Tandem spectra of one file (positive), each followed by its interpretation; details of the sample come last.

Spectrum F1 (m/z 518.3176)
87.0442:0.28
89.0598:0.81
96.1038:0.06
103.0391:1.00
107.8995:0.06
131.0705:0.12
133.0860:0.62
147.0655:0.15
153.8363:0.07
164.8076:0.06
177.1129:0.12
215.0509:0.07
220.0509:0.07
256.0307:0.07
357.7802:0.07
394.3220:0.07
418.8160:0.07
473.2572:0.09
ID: C22H48NO12+; most likely C22H44O12 as [M+NH4]+. No structure assigned. Likely class: Carboxylic acids and derivatives. Estimated probability 0.91. Retention 3.5 min.
Chance of each structure for C22H44O12 [M+NH4]+: CCOC(=O)COCCOCCOCCOCCOCCOCCOCCOCCOCCO (in silico), p=20%; COC(=O)CCOCCOCCOCCOCCOCCOCCOCCOCCOCCO, p=3%; something else, p=77%

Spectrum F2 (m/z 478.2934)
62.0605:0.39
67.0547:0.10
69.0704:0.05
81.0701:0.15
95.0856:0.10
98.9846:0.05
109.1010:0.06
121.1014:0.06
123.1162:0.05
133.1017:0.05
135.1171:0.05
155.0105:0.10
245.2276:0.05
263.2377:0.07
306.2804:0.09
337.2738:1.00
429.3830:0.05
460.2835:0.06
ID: Level 3: LPE 18:2 | C23H44NO7P | [M+H]+. Retention 8.6 min.

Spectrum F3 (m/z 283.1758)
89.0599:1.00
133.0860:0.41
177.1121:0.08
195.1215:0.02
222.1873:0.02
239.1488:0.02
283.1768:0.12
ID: Putatively Hexaethylene glycol (C12H26O7, [M+H]+): OCCOCCOCCOCCOCCOCCO. Compound class: Organic oxygen compounds / Organooxygen compounds. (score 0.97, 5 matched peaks). Retention 1.0 min.

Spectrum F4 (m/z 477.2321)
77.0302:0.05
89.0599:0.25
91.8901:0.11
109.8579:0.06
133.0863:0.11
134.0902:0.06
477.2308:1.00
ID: C20H38NaO11+; most likely C20H38O11 as [M+Na]+. No structure assigned. Another ion of the same compound would help confirm this. Estimated probability 0.90. Retention 3.1 min.

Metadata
Source: Mus musculus
Acquired on: Q Exactive
Preparation in this study: Microflow LC on a Q Exactive.
Study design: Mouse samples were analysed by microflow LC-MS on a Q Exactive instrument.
Method: microflow LC, Q Exactive
Data set: 07192021 samples QE data
Tags: mouse
Accession: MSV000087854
